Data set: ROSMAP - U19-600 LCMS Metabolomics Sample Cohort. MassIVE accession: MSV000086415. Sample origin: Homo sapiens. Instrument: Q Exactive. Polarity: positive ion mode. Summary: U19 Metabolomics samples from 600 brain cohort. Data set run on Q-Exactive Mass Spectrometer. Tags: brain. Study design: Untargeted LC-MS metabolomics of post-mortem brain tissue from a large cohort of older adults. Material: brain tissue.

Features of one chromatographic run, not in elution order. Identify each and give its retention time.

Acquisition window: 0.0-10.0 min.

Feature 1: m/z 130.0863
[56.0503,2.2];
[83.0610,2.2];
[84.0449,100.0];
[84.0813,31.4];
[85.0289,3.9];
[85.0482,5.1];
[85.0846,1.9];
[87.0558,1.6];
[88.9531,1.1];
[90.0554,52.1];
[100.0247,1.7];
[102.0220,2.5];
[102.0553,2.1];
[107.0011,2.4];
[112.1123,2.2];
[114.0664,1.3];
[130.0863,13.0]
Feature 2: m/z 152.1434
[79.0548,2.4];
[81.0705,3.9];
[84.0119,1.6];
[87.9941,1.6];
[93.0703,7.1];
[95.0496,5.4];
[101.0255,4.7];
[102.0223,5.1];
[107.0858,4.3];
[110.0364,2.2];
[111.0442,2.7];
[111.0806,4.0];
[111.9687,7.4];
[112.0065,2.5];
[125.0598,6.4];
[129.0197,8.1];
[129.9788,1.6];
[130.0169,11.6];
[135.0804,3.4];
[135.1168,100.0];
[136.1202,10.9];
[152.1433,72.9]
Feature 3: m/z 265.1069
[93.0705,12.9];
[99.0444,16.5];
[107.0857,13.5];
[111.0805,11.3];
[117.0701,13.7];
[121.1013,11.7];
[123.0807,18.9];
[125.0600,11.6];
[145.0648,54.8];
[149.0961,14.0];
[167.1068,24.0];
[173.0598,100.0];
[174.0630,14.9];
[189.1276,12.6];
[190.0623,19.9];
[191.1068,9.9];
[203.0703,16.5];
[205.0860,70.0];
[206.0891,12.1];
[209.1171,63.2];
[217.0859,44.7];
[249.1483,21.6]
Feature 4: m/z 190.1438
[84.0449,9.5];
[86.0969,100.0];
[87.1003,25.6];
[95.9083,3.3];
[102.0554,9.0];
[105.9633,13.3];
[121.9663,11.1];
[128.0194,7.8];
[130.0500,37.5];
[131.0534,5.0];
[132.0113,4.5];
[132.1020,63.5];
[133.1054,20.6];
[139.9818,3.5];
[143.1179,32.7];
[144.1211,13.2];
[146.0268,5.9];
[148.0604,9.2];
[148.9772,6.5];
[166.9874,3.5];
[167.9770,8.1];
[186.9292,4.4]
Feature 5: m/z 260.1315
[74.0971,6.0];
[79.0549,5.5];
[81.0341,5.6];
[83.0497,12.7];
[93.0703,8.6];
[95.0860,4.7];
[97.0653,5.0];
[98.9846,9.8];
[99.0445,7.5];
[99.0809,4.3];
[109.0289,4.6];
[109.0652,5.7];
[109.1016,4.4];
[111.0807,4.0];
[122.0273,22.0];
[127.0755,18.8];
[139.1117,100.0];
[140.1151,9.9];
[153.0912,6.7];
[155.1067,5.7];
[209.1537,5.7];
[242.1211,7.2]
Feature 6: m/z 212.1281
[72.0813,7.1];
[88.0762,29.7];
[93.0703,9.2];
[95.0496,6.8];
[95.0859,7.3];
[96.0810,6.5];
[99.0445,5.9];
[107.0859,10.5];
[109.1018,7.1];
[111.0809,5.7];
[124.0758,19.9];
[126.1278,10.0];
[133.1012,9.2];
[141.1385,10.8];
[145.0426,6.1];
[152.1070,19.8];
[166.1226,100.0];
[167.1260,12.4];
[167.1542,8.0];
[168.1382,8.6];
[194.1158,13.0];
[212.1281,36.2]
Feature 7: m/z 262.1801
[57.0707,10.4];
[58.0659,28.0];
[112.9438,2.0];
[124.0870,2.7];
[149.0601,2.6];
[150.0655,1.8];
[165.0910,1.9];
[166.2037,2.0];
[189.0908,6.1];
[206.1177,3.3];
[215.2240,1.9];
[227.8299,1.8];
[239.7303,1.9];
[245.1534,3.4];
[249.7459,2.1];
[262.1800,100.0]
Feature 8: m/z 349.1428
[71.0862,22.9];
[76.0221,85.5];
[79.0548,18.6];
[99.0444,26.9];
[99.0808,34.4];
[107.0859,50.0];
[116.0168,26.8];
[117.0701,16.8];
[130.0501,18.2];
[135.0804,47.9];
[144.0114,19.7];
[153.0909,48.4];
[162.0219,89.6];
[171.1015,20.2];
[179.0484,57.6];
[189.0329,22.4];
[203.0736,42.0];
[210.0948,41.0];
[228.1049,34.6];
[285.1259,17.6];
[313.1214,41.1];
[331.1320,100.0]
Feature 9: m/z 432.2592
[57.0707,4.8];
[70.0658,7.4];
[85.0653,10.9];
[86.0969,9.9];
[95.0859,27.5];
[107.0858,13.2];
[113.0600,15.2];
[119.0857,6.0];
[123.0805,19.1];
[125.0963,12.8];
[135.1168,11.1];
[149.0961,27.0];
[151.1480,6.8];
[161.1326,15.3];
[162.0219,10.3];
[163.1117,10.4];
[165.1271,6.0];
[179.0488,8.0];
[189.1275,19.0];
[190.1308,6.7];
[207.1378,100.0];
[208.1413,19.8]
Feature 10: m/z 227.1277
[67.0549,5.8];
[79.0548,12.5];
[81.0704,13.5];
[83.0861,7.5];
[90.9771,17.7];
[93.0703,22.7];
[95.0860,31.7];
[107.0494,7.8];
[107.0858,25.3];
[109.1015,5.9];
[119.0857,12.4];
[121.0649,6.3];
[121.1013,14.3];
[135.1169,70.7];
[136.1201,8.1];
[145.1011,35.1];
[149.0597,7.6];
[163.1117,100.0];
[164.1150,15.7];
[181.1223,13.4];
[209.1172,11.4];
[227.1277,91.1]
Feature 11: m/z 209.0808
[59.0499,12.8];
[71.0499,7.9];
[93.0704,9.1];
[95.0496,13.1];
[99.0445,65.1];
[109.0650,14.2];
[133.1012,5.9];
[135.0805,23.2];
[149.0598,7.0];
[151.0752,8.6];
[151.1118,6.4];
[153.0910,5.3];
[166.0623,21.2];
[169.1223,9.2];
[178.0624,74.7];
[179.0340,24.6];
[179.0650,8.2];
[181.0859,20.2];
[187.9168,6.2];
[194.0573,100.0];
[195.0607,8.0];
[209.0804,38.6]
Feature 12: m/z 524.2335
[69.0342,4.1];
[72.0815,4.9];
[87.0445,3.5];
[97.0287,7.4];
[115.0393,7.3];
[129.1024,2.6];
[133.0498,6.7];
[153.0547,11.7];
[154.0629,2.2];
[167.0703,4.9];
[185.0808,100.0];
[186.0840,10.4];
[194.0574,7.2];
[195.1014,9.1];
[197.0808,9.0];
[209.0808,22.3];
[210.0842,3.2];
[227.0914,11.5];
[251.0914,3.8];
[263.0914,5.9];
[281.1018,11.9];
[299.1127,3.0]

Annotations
1 (130.0863): Ion formula C6H12NO2+; adduct and structure open. Eluted at 0.2 min.
Annotated peaks: 130.0863: C6H12NO2+ (precursor); 90.0554: C3H8NO2+ loss of C3H4; 84.0813: C5H10N+ loss of CH2O2; 84.0449: C4H6NO+ loss of C2H6O
2 (152.1434): Ion formula C10H18N+; adduct and structure open. Eluted at 2.1 min.
Annotated peaks: 152.1433: C10H18N+ (precursor); 135.1168: C10H15+ loss of NH3; 107.0858: C8H11+ loss of C2H7N; 93.0703: C7H9+ loss of C3H9N
3 (265.1069): Ion formula C14H17O5+; adduct and structure open. Eluted at 3.0 min.
Annotated peaks: 217.0859: C13H13O3+ loss of CH4O2; 209.1171: C12H17O3+ loss of C2O2; 205.0860: C12H13O3+ loss of C2H4O2; 203.0703: C12H11O3+ loss of C2H6O2; 191.1068: C12H15O2+ loss of C2H2O3; 190.0623: C11H10O3+•; 173.0598: C11H9O2+ loss of C3H8O3; 167.1068: C10H15O2+ loss of C4H2O3; 149.0961: C10H13O+; 145.0648: C10H9O+; 125.0600: C7H9O2+; 123.0807: C8H11O+; 121.1013: C9H13+; 117.0701: C9H9+; 111.0805: C7H11O+; 107.0857: C8H11+; 99.0444: C5H7O2+; 93.0705: C7H9+
4 (190.1438): Ion C9H20NO3+, likely [M+H]+ of C9H19NO3; structure open. Eluted at 0.6 min.
Structure candidates for C9H19NO3 [M+H]+, most likely first: CC(C)CC(NC(C)CO)C(=O)O, p=0.20; CCC(C)C(NC(C)CO)C(=O)O, p=0.14; none of these, p=0.66
Annotated peaks: 132.1020: C6H14NO2+ loss of C3H6O; 102.0554: C4H8NO2+ loss of C5H12O; 86.0969: C5H12N+; 84.0449: C4H6NO+
5 (260.1315): Ion C12H22NO3S+, likely [M+H]+ of C12H21NO3S; structure open. Eluted at 2.5 min.
Annotated peaks: 242.1211: C12H20NO2S+ loss of H2O; 155.1067: C9H15O2+; 153.0912: C9H13O2+; 139.1117: C9H15O+; 127.0755: C7H11O2+; 122.0273: C3H8NO2S+; 109.1016: C8H13+; 109.0652: C7H9O+; 109.0289: C6H5O2+; 99.0809: C6H11O+; 99.0445: C5H7O2+; 97.0653: C6H9O+; 95.0860: C7H11+; 93.0703: C7H9+; 83.0497: C5H7O+; 81.0341: C5H5O+; 79.0549: C6H7+; 74.0971: C4H12N+
6 (212.1281): Ion C11H18NO3+, likely [M+H]+ of C11H17NO3; structure open. Eluted at 3.1 min.
Structure candidates for C11H17NO3 [M+H]+, most likely first: C#CCCCC(=O)NC(C(=O)O)C(C)C (in silico), p=0.06; 2-[[(2E,4E)-hexa-2,4-dienoyl]amino]pentanoic acid, CC=CC=CC(=O)NC(CCC)C(=O)O, p=0.04; none of these, p=0.90
Annotated peaks: 212.1281: C11H18NO3+ (precursor); 168.1382: C10H18NO+ loss of CO2; 166.1226: C10H16NO+ loss of CH2O2; 152.1070: C9H14NO+ loss of C2H4O2; 133.1012: C10H13+ loss of CH5NO3; 126.1278: C8H16N+ loss of C3H2O3; 124.0758: C7H10NO+ loss of C4H8O2; 111.0809: C7H11O+; 109.1018: C8H13+; 107.0859: C8H11+; 99.0445: C5H7O2+; 96.0810: C6H10N+; 95.0859: C7H11+; 95.0496: C6H7O+; 93.0703: C7H9+; 88.0762: C4H10NO+; 72.0813: C4H10N+
7 (262.1801): Ion formula C16H24NO2+; adduct and structure open. Eluted at 8.2 min.
Annotated peaks: 262.1800: C16H24NO2+ (precursor); 245.1534: C16H21O2+ loss of NH3; 206.1177: C12H16NO2+ loss of C4H8; 189.0908: C12H13O2+ loss of C4H11N; 165.0910: C10H13O2+ loss of C6H11N; 149.0601: C9H9O2+; 58.0659: C3H8N+; 57.0707: C4H9+
8 (349.1428): Ion C14H25N2O6S+, likely [M+H]+ of C14H24N2O6S; structure open. Eluted at 2.8 min.
Structure candidates for C14H24N2O6S [M+H]+, most likely first: CCCCCC(=O)C(CC(=O)O)SCC(N)C(=O)NCC(=O)O (in silico), p=0.10; none of these, p=0.90
Annotated peaks: 331.1320: C14H23N2O5S+ loss of H2O; 313.1214: C14H21N2O4S+ loss of 2 H2O; 228.1049: C11H18NO2S+; 210.0948: C11H16NOS+; 203.0736: C9H15O3S+; 179.0484: C5H11N2O3S+; 171.1015: C9H15O3+; 162.0219: C5H8NO3S+; 153.0909: C9H13O2+; 144.0114: C5H6NO2S+; 135.0804: C9H11O+; 130.0501: C5H8NO3+; 117.0701: C9H9+; 116.0168: C4H6NOS+; 107.0859: C8H11+; 99.0808: C6H11O+; 99.0444: C5H7O2+; 79.0548: C6H7+; 76.0221: C2H6NS+; 71.0862: C5H11+
9 (432.2592): Ion C21H38NO8+, likely [M+NH4]+ of C21H34O8; structure open. Eluted at 2.4 min.
Annotated peaks: 207.1378: C13H19O2+; 189.1275: C13H17O+; 179.0488: C13H7O+; 165.1271: C11H17O+; 163.1117: C11H15O+; 161.1326: C12H17+; 151.1480: C11H19+; 149.0961: C10H13O+; 135.1168: C10H15+; 125.0963: C8H13O+; 123.0805: C8H11O+; 119.0857: C9H11+; 113.0600: C6H9O2+; 107.0858: C8H11+; 95.0859: C7H11+; 85.0653: C5H9O+; 57.0707: C4H9+
10 (227.1277): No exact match. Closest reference: Dihydroactinidiolide, CC1(C)CCCC2(C)OC(=O)C=C12 ([M+H]+ 181.1223), shifted by +46.0055 (+CH2O2). So [M+H]+ of C12H18O4. Treat the relationship as a lead only. Eluted at 3.5 min.
Annotated peaks: 227.1277: C12H19O4+ (precursor); 209.1172: C12H17O3+ loss of H2O; 181.1223: C11H17O2+ loss of CH2O2; 163.1117: C11H15O+ loss of CH2O2 + H2O; 149.0597: C9H9O2+ loss of C3H10O2; 145.1011: C11H13+ loss of CH6O4; 135.1169: C10H15+ loss of C2H4O4; 121.1013: C9H13+; 121.0649: C8H9O+; 119.0857: C9H11+; 109.1015: C8H13+; 107.0858: C8H11+; 107.0494: C7H7O+; 95.0860: C7H11+; 93.0703: C7H9+; 81.0704: C6H9+; 79.0548: C6H7+; 67.0549: C5H7+
11 (209.0808): Ion formula C11H13O4+; adduct and structure open. May be an in-source fragment. Eluted at 2.2 min.
Annotated peaks: 209.0804: C11H13O4+ (precursor); 194.0573: C10H10O4+•; 181.0859: C10H13O3+ loss of CO; 179.0340: C9H7O4+ loss of C2H6; 178.0624: C10H10O3+•; 166.0623: C9H10O3+•; 153.0910: C9H13O2+ loss of C2O2; 151.0752: C9H11O2+ loss of C2H2O2; 149.0598: C9H9O2+ loss of C2H4O2; 135.0805: C9H11O+ loss of C2H2O3; 109.0650: C7H9O+; 99.0445: C5H7O2+; 95.0496: C6H7O+; 93.0704: C7H9+; 71.0499: C4H7O+; 59.0499: C3H7O+
12 (524.2335): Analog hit: Kelampayoside A | COc1cc(OC2OC(COC3OCC(O)(CO)C3O)C(O)C(O)C2O)cc(OC)c1OC | [M+NH4]+ | delta +28.0313 | +C2H4. That gives C22H34O13 ([M+NH4]+). The link is tentative. Eluted at 2.2 min.
Annotated peaks: 299.1127: C14H19O7+; 281.1018: C14H17O6+; 263.0914: C14H15O5+; 251.0914: C13H15O5+; 227.0914: C11H15O5+; 209.0808: C11H13O4+; 197.0808: C10H13O4+; 195.1014: C11H15O3+; 185.0808: C9H13O4+; 167.0703: C9H11O3+; 153.0547: C8H9O3+; 133.0498: C5H9O4+; 115.0393: C5H7O3+; 97.0287: C5H5O2+; 87.0445: C4H7O2+; 69.0342: C4H5O+
